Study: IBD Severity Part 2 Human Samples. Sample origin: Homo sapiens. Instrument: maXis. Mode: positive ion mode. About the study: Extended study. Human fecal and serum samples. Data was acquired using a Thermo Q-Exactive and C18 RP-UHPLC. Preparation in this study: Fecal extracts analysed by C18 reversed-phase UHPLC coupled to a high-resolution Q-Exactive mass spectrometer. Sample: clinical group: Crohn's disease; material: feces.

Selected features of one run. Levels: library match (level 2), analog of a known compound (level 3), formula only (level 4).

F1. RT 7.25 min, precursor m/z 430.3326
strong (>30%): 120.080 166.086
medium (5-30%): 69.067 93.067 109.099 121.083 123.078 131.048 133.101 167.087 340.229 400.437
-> Composition C27H44NO3+; not identified further. Another ion of the same compound would help confirm this. Confidence 0.97.
Peak formulas, by exact mass: 133.101 C10H13+ | 131.048 C9H7O+ | 120.080 C8H10N+ | 109.099 C8H13+

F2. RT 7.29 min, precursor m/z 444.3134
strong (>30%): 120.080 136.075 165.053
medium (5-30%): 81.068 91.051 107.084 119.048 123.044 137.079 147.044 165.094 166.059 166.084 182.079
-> Tentative: FA 18:2 amide of tyrosine (C27H41NO4, [M+H]+). Compound class: N-acyl amide.
Peak formulas, by exact mass: 182.079 C9H12NO3+ | 165.053 C9H9O3+ | 147.044 C9H7O2+ | 136.075 C8H10NO+ | 123.044 C7H7O2+ | 119.048 C8H7O+ | 107.084 C8H11+ | 81.068 C6H9+

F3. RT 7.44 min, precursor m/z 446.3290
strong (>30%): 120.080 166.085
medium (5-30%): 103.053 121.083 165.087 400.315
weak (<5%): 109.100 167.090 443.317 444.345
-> Composition C27H44NO4+; not identified further. Likely class: Carboxylic acids and derivatives. Confidence 0.98.
Peak formulas, by exact mass: 400.315 C26H42NO2+ (CH2O2 lost) | 166.085 C9H12NO2+ | 120.080 C8H10N+ | 109.100 C8H13+ | 103.053 C8H7+

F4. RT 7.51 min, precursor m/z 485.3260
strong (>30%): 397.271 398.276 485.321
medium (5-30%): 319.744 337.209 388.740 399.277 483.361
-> Ion C28H46NaO5+, likely [M+Na]+ of C28H46O5; structure open. Confidence 0.96.
Candidates for C28H46O5 [M+Na]+, with the chance of each: CCCC(=O)OC1CCC2(C)C(C1)CC(O)C1C2CCC2(C)C(C(C)CCC(=O)O)CCC12 (in silico) 0.06 | CC(CCC(=O)OCC=CCO)C1CCC2C3CCC4CC(O)CCC4(C)C3CC(O)C12C 0.04 | CCCC(=O)OC1CCC2(C)C(CCC3C2CC(O)C2(C)C(C(C)CCC(=O)O)CCC32)C1 (in silico) 0.04 | not listed 0.86
Peak formulas, by exact mass: 485.321 precursor | 397.271 C26H37O3+ (C2H9NaO2 lost) | 337.209 C21H30NaO2+ (C7H16O3 lost)

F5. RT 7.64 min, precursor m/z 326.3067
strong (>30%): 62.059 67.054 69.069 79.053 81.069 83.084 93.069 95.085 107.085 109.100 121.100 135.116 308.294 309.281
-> NAE 18:1, C20H39NO2, [M+H]+; N-acylethanolamine by its class-specific fragments.
Peak formulas, by exact mass: 308.294 C20H38NO+ (H2O lost) | 135.116 C10H15+ (C10H25NO2 lost) | 121.100 C9H13+ | 109.100 C8H13+ | 107.085 C8H11+ | 95.085 C7H11+ | 93.069 C7H9+ | 83.084 C6H11+ | 81.069 C6H9+ | 79.053 C6H7+ | 69.069 C5H9+ | 67.054 C5H7+ | 62.059 C2H8NO+

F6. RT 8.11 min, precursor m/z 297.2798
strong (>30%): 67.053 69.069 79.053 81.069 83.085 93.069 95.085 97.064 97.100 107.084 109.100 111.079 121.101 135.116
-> Composition C19H37O2+; not identified further. Likely class: Fatty Acyls. Confidence 1.00.
Peak formulas, by exact mass: 135.116 C10H15+ (C9H22O2 lost) | 121.101 C9H13+ (C10H24O2 lost) | 111.079 C7H11O+ (C12H26O lost) | 109.100 C8H13+ (C11H24O2 lost) | 107.084 C8H11+ (C11H26O2 lost) | 97.100 C7H13+ | 97.064 C6H9O+ | 95.085 C7H11+ | 93.069 C7H9+ | 83.085 C6H11+ | 81.069 C6H9+ | 79.053 C6H7+ | 69.069 C5H9+ | 67.053 C5H7+

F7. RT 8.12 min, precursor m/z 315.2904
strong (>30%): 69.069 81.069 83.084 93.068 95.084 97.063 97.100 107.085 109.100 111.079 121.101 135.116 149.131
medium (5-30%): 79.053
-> Ion C19H39O3+, likely [M+H]+ of C19H38O3; structure open. Confidence 0.91.
Peak formulas, by exact mass: 149.131 C11H17+ (C8H22O3 lost) | 135.116 C10H15+ (C9H24O3 lost) | 121.101 C9H13+ (C10H26O3 lost) | 111.079 C7H11O+ | 109.100 C8H13+ | 107.085 C8H11+ | 97.100 C7H13+ | 97.063 C6H9O+ | 95.084 C7H11+ | 93.068 C7H9+ | 83.084 C6H11+ | 81.069 C6H9+ | 79.053 C6H7+ | 69.069 C5H9+

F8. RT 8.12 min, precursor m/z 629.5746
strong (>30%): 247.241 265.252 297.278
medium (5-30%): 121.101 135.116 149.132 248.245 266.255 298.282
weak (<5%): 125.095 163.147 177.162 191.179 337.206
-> Composition C38H77O6+; not identified further. Likely class: Fatty Acyls. Confidence 0.99.
Peak formulas, by exact mass: 297.278 C19H37O2+ | 265.252 C18H33O+ | 247.241 C18H31+ | 191.179 C14H23+ | 177.162 C13H21+ | 163.147 C12H19+ | 149.132 C11H17+ | 135.116 C10H15+ | 121.101 C9H13+

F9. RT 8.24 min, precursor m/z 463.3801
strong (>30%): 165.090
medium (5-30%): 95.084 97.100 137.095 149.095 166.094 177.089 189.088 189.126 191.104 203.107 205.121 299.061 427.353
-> Ion C29H51O4+, likely [M+H]+ of C29H50O4; structure open. Likely class: Prenol lipids. Confidence 0.94.
Candidates for C29H50O4 [M+H]+, with the chance of each: Cc1c(C)c2c(c(C)c1O)CCC(C)(CCCC(C)CCCC(C)(O)CCCC(C)(C)O)O2 0.22 | Cc1c(C)c2c(c(C)c1O)CCC(C)(CCCC(C)CC(O)CC(C)CCCC(C)(C)O)O2 0.05 | CC1=C(C)C(=O)C(CCC(C)(O)CCCC(C)CCCC(C)CCCC(C)CO)=C(C)C1=O 0.04 | not listed 0.69
Peak formulas, by exact mass: 427.353 C29H47O2+ (2 H2O lost) | 205.121 C13H17O2+ | 191.104 C12H15O2+ | 189.126 C13H17O+ | 189.088 C12H13O2+ | 177.089 C11H13O2+ | 165.090 C10H13O2+ | 149.095 C10H13O+ | 137.095 C9H13O+ | 97.100 C7H13+ | 95.084 C7H11+

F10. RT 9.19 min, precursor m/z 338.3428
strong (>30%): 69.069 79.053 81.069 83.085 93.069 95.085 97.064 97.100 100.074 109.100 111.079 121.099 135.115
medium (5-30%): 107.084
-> Tentative: FA 22:1 amide (C22H43NO, [M+H]+). Double-bond position and branching are not determined. Compound class: fatty acid amide.
Peak formulas, by exact mass: 135.115 C10H15+ | 121.099 C9H13+ | 111.079 C7H11O+ | 109.100 C8H13+ | 107.084 C8H11+ | 100.074 C5H10NO+ | 97.100 C7H13+ | 97.064 C6H9O+ | 95.085 C7H11+ | 93.069 C7H9+ | 83.085 C6H11+ | 81.069 C6H9+ | 69.069 C5H9+

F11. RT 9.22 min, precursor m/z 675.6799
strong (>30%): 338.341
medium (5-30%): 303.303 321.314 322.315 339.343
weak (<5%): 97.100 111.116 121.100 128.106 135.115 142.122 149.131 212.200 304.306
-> Composition C44H87N2O2+; not identified further. Likely class: Fatty Acyls. Confidence 0.99.
Peak formulas, by exact mass: 338.341 C22H44NO+ | 321.314 C22H41O+ | 303.303 C22H39+ | 149.131 C11H17+ | 142.122 C8H16NO+ | 128.106 C7H14NO+

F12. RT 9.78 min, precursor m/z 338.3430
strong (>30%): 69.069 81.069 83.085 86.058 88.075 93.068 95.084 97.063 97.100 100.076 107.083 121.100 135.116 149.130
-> Ion C22H44NO+, likely [M+H]+ of C22H43NO; structure open. Confidence 0.89.
Peak formulas, by exact mass: 135.116 C10H15+ | 121.100 C9H13+ | 100.076 C5H10NO+ | 97.100 C7H13+ | 97.063 C6H9O+ | 95.084 C7H11+ | 93.068 C7H9+ | 88.075 C4H10NO+ | 86.058 C4H8NO+ | 83.085 C6H11+ | 81.069 C6H9+ | 69.069 C5H9+

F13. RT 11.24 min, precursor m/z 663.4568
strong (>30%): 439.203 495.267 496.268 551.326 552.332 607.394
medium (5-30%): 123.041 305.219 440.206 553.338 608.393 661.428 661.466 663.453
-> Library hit: Tris(2,4-di-tert-butylphenyl)phosphate; C42H63O4P; [M+H]+; CC(C)(C)c1ccc(OP(=O)(Oc2ccc(C(C)(C)C)cc2C(C)(C)C)Oc2ccc(C(C)(C)C)cc2C(C)(C)C)c(C(C)(C)C)c1. Belongs to Organic acids and derivatives / Organic phosphoric acids and derivatives.
Peak formulas, by exact mass: 663.453 precursor | 608.393 C38H57O4P+• | 553.338 C34H50O4P+ (C8H14 lost) | 551.326 C34H48O4P+ (C8H16 lost)
